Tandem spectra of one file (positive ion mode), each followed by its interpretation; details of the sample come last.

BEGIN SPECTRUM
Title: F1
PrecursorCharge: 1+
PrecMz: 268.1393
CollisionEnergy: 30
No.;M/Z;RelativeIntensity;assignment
1;136.062;3;
2;89.060;100;C4H9O2+ (C6H13NO5 lost)
3;85.028;6;C4H5O2+ (C6H17NO5 lost)
4;71.049;33;C4H7O+ (C6H15NO6 lost)
END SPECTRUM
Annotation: The ion is C10H22NO7+. (p = 1.00). RT = 4.4 min

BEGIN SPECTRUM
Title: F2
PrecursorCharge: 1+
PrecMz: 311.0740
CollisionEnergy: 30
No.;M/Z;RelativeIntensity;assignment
1;311.074;100;C12H16NaO8+ (precursor)
2;279.102;4;
3;258.069;3;
4;252.093;1;
5;251.108;5;
6;247.076;1;
7;240.061;1;
8;237.112;3;
9;219.824;1;
10;219.081;2;
11;209.117;4;
12;185.043;6;C6H10NaO5+ (C6H6O3 lost)
13;149.021;24;C6H6NaO3+ (C6H10O5 lost)
14;137.059;4;C8H9O2+ (C4H7NaO6 lost)
15;94.897;1;
END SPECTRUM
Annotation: Ion C12H16NaO8+, likely [M+Na]+ of C12H16O8; structure open. (p = 0.97). RT = 4.5 min.
Structure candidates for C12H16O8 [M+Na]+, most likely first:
- 0.19 Cc1occc(=O)c1OC1OC(CO)C(O)C(O)C1O
- 0.05 Glucosylisomaltol, CC(=O)c1occc1OC1OC(CO)C(O)C(O)C1O
- 0.76 something else

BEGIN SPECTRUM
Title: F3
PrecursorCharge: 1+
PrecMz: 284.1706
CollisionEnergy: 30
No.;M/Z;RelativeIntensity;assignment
1;267.143;3;
2;238.058;2;
3;213.791;5;
4;213.766;13;
5;181.054;2;
6;163.060;12;
7;158.080;4;
8;145.050;38;C6H9O4+ (C5H17NO3 lost)
9;140.071;41;
10;135.047;3;
11;127.039;20;C6H7O3+ (C5H19NO4 lost)
12;122.123;2;
13;112.076;100;
14;109.028;4;C6H5O2+ (C5H21NO5 lost)
15;97.028;13;C5H5O2+ (C6H21NO5 lost)
16;91.039;2;
17;87.081;66;C5H11O+ (C6H15NO6 lost)
18;85.029;63;C4H5O2+ (C7H21NO5 lost)
19;70.065;46;
20;69.070;29;C5H9+
21;69.034;3;
END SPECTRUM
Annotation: The ion is C11H26NO7+. (p = 1.00). RT = 4.4 min

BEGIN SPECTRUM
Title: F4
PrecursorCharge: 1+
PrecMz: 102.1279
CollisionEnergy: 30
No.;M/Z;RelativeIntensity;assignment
1;102.128;100;C6H16N+ (precursor)
2;74.096;19;C4H12N+ (C2H4 lost)
3;72.081;3;C4H10N+ (C2H6 lost)
4;60.045;1;
5;58.065;8;C3H8N+ (C3H8 lost)
6;56.050;2;
END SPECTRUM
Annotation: Ion C6H16N+, likely [M+H]+ of C6H15N; structure open. Class: Organonitrogen compounds. (p = 0.92). RT = 4.4 min.
Structure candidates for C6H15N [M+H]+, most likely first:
- 0.45 Triethylamine, CCN(CC)CC
- 0.55 something else

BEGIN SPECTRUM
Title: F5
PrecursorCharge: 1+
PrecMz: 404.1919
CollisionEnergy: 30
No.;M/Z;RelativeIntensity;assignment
1;369.191;23;
2;284.113;6;C13H18NO6+ (C5H12O3 lost)
3;225.113;16;
4;225.076;5;C11H13O5+ (C7H17NO4 lost)
5;213.881;10;
6;207.138;96;C13H19O2+ (C5H11NO7 lost)
7;207.103;21;C15H13N+•
8;207.066;14;C11H11O4+ (C7H19NO5 lost)
9;189.128;54;C13H17O+
10;189.092;21;C12H13O2+
11;179.107;47;C11H15O2+
12;171.117;10;C13H15+
13;163.112;73;C11H15O+
14;161.096;33;C11H13O+
15;158.082;11;C7H12NO3+
16;151.076;100;C9H11O2+
17;149.096;3;
18;147.081;21;C10H11O+
19;145.101;2;
20;145.050;5;C6H9O4+
21;140.071;27;
22;137.060;2;
23;133.101;15;C10H13+
24;131.086;11;C10H11+
25;127.039;6;C6H7O3+
26;123.080;3;
27;112.076;32;
28;109.065;11;C7H9O+
29;107.086;4;C8H11+
30;105.070;10;C8H9+
31;99.044;11;C5H7O2+
32;97.029;3;
33;85.029;11;C4H5O2+
34;70.065;10;
35;69.034;5;C4H5O+
END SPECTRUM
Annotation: The ion is C18H30NO9+. (p = 0.94). RT = 4.4 min

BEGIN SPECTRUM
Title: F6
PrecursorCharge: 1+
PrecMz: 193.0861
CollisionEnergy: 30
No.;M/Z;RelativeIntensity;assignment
1;193.086;14;C11H13O3+ (precursor)
2;175.059;3;
3;161.060;100;C10H9O2+ (CH4O lost)
4;143.061;3;
5;133.065;48;C9H9O+ (C2H4O2 lost)
6;115.054;5;C9H7+ (C2H6O3 lost)
7;105.070;28;C8H9+ (C3H4O3 lost)
8;59.049;4;
END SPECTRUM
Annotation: The ion is C11H13O3+. Class: Phenols. (p = 1.00). RT = 4.4 min

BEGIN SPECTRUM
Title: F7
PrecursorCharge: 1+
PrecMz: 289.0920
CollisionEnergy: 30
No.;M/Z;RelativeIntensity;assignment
1;127.039;100;C6H7O3+ (C6H10O5 lost)
2;85.028;6;C4H5O2+
END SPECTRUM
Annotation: The ion is C12H17O8+. (p = 1.00). RT = 4.4 min

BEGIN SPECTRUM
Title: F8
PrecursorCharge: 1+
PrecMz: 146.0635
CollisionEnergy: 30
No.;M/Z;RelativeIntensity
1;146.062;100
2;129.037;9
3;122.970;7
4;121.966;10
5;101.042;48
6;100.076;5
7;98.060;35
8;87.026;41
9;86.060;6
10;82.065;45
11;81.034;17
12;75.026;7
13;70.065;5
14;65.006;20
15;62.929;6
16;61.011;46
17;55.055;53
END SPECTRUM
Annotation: No annotation. RT = 4.4 min

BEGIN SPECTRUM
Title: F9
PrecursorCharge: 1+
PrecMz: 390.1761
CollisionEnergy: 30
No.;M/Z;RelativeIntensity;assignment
1;216.097;6;
2;211.097;17;C11H15O4+ (C6H13NO5 lost)
3;193.086;72;C11H13O3+ (C6H15NO6 lost)
4;180.087;4;
5;161.060;100;C10H9O2+
6;133.065;22;C9H9O+
7;105.070;7;C8H9+
8;85.028;5;C4H5O2+
END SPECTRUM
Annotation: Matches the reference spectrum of Syringin. Formula C17H24O9, ion [M+NH4]+, structure COc1cc(C=CCO)cc(OC)c1OC1OC(CO)C(O)C(O)C1O. Regioisomers cannot be ruled out by MS2. Belongs to Organic oxygen compounds / Organooxygen compounds. RT = 4.4 min

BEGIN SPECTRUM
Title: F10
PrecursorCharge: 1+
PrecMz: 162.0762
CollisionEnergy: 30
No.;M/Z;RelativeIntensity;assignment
1;162.077;6;C6H12NO4+ (precursor)
2;144.066;58;C6H10NO3+ (H2O lost)
3;134.060;19;
4;126.055;100;C6H8NO2+ (2 H2O lost)
5;118.065;3;
6;101.023;9;C4H5O3+ (C2H7NO lost)
7;98.060;18;C5H8NO+ (CH2O2 + H2O lost)
8;62.060;10;C2H8NO+ (C4H4O3 lost)
9;55.055;2;
END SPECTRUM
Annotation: Ion C6H12NO4+, likely [M+H]+ of C6H11NO4; structure open. (p = 1.00). RT = 4.5 min.
Structure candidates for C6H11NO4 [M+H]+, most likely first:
- 0.32 4-(2-hydroxyethylamino)-4-oxobutanoic acid, O=C(O)CCC(=O)NCCO
- 0.10 4-(2-aminoethoxy)-4-oxobutanoic acid, NCCOC(=O)CCC(=O)O
- 0.58 something else

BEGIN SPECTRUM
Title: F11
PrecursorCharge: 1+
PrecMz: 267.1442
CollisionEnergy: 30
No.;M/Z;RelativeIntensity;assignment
1;197.081;11;C10H13O4+ (CH10O3 lost)
2;163.061;6;C6H11O5+ (C5H12O2 lost)
3;145.050;31;C6H9O4+ (C5H14O3 lost)
4;127.039;29;C6H7O3+ (C5H16O4 lost)
5;109.029;10;C6H5O2+ (C5H18O5 lost)
6;99.044;4;C5H7O2+ (C6H16O5 lost)
7;97.028;19;C5H5O2+ (C6H18O5 lost)
8;91.039;5;C3H7O3+ (C8H16O4 lost)
9;87.081;100;C5H11O+ (C6H12O6 lost)
10;85.028;94;C4H5O2+ (C7H18O5 lost)
11;69.070;32;C5H9+ (C6H14O7 lost)
12;69.034;9;C4H5O+ (C7H18O6 lost)
13;61.029;5;C2H5O2+
14;57.034;4;
END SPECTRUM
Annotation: Ion C11H23O7+, likely [M+H]+ of C11H22O7; structure open. (p = 0.99). RT = 4.5 min.
Structure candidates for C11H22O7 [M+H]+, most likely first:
- 0.15 2-(hydroxymethyl)-6-(4-hydroxypentoxy)oxane-3,4,5-triol, CC(O)CCCOC1OC(CO)C(O)C(O)C1O
- 0.03 CC(CCO)COC1OC(CO)C(O)C(O)C1O (in silico)
- 0.82 something else

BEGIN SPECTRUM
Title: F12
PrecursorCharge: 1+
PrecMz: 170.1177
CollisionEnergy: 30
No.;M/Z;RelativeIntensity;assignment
1;170.117;85;C9H16NO2+ (precursor)
2;153.091;22;C9H13O2+ (NH3 lost)
3;152.107;9;C9H14NO+ (H2O lost)
4;152.071;16;
5;142.123;44;C8H16NO+ (CO lost)
6;135.080;46;C9H11O+ (H2O + NH3 lost)
7;125.096;94;C8H13O+ (CH3NO lost)
8;124.112;42;C8H14N+ (CH2O2 lost)
9;117.070;4;
10;111.080;3;
11;109.101;12;C8H13+ (CH3NO2 lost)
12;107.086;79;C8H11+ (CH5NO2 lost)
13;100.112;10;C6H14N+ (C3H2O2 lost)
14;100.076;6;C5H10NO+ (C4H6O lost)
15;97.101;100;C7H13+ (C2H3NO2 lost)
16;93.070;17;C7H9+ (C2H7NO2 lost)
17;92.049;3;
18;86.060;12;C4H8NO+ (C5H8O lost)
19;84.081;3;
20;83.086;67;C6H11+ (C3H5NO2 lost)
21;81.070;12;C6H9+ (C3H7NO2 lost)
22;79.054;28;C6H7+ (C3H9NO2 lost)
23;72.044;3;
24;69.070;5;C5H9+ (C4H7NO2 lost)
25;69.034;9;C4H5O+ (C5H11NO lost)
26;67.054;21;C5H7+ (C4H9NO2 lost)
27;58.065;4;
28;57.070;9;C4H9+ (C5H7NO2 lost)
29;55.055;30;C4H7+ (C5H9NO2 lost)
30;55.018;5;C3H3O+ (C6H13NO lost)
END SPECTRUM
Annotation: The ion is C9H16NO2+. (p = 1.00). RT = 4.4 min

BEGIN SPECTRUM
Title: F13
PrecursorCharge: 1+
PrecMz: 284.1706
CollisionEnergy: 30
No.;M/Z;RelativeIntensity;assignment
1;219.836;2;
2;219.815;2;
3;181.054;3;
4;163.060;7;
5;158.081;3;
6;145.050;31;C6H9O4+ (C5H17NO3 lost)
7;140.071;37;
8;127.039;16;C6H7O3+ (C5H19NO4 lost)
9;112.076;100;
10;109.028;6;C6H5O2+ (C5H21NO5 lost)
11;97.029;9;C5H5O2+ (C6H21NO5 lost)
12;91.039;2;
13;87.080;72;C5H11O+ (C6H15NO6 lost)
14;85.028;49;C4H5O2+ (C7H21NO5 lost)
15;70.065;49;
16;69.070;21;C5H9+
17;69.034;2;
END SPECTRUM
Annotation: The ion is C11H26NO7+. (p = 1.00). RT = 4.5 min

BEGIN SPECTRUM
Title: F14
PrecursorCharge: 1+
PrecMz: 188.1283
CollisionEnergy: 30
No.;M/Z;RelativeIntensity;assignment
1;188.129;9;C9H18NO3+ (precursor)
2;171.103;3;
3;170.118;100;C9H16NO2+ (H2O lost)
4;170.082;4;
5;153.091;20;C9H13O2+ (H2O + NH3 lost)
6;152.107;6;C9H14NO+ (2 H2O lost)
7;142.123;57;C8H16NO+ (CH2O2 lost)
8;142.032;3;
9;135.080;22;C9H11O+ (2 H2O + NH3 lost)
10;128.071;4;C6H10NO2+ (C3H8O lost)
11;125.096;30;C8H13O+ (CH5NO2 lost)
12;124.112;21;C8H14N+ (CH2O2 + H2O lost)
13;107.086;27;C8H11+ (CH7NO3 lost)
14;97.101;18;C7H13+ (C2H5NO3 lost)
15;83.086;10;C6H11+ (C3H7NO3 lost)
16;79.054;8;C6H7+ (C3H11NO3 lost)
17;67.054;6;C5H7+ (C4H11NO3 lost)
18;55.055;4;
END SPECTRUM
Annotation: Ion C9H18NO3+, likely [M+H]+ of C9H17NO3; structure open. Class: Fatty Acyls. (p = 0.97). RT = 4.5 min.
Structure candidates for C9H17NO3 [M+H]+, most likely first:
- 0.35 9-amino-9-oxononanoic acid, NC(=O)CCCCCCCC(=O)O
- 0.07 8-amino-7-oxononanoic acid, CC(N)C(=O)CCCCCC(=O)O
- 0.05 8-amino-2-methyl-8-oxooctanoic acid, CC(CCCCCC(N)=O)C(=O)O
- 0.53 something else

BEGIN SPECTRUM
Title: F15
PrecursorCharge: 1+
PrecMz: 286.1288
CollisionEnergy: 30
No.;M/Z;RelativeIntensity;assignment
1;286.130;8;C13H20NO6+ (precursor)
2;145.049;3;
3;127.039;3;
4;124.076;100;C7H10NO+ (C6H10O5 lost)
5;124.040;33;C6H6NO2+ (C7H14O4 lost)
6;106.065;25;C7H8N+ (C6H12O6 lost)
7;97.029;3;
8;85.029;9;C4H5O2+
END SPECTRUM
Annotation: Ion C13H20NO6+, likely [M+H]+ of C13H19NO6; structure open. (p = 0.96). RT = 4.4 min.
Structure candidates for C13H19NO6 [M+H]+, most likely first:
- 0.19 OCC1OC(OCCc2ccccn2)C(O)C(O)C1O (in silico)
- 0.81 something else

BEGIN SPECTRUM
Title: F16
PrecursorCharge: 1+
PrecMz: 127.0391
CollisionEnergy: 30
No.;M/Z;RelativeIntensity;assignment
1;127.039;100;C6H7O3+ (precursor)
2;109.028;2;C6H5O2+ (H2O lost)
3;85.051;1;
4;81.034;2;C5H5O+ (CH2O2 lost)
5;71.049;1;C4H7O+ (C2O2 lost)
6;69.033;1;C4H5O+ (C2H2O2 lost)
7;53.039;1;C4H5+ (C2H2O3 lost)
END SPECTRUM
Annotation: The ion is C6H7O3+. (p = 1.00). RT = 4.4 min

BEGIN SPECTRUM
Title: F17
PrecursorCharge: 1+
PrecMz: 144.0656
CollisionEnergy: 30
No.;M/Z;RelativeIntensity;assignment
1;144.066;28;C6H10NO3+ (precursor)
2;126.055;100;C6H8NO2+ (H2O lost)
3;98.060;61;C5H8NO+ (CH2O2 lost)
4;88.076;3;
5;70.065;3;
6;55.055;11;C4H7+ (C2H3NO3 lost)
END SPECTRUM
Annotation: The ion is C6H10NO3+. (p = 1.00). RT = 4.5 min

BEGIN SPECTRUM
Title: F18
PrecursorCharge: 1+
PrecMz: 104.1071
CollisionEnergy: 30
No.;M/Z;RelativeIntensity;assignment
1;104.107;100;C5H14NO+ (precursor)
2;62.929;5;
3;60.081;26;C3H10N+ protonated trimethylamine
4;58.065;2;C3H8N+ dimethyliminium
END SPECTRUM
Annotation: [M]+ of C5H14NO: Choline, C[N+](C)(C)CCO. Class: Organonitrogen compounds. (p = 0.92). RT = 4.4 min.
Structure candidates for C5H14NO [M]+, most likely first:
- 0.92 Choline, C[N+](C)(C)CCO
- 0.08 something else

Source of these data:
Species: Arabidopsis thaliana
Acquired on: Thermo Q Exactive HF hybrid Orbitrap
Method: HILIC amide, positive mode
Material: plant tissue
Title: Arabidopsis Nit1 knockout metabolomics
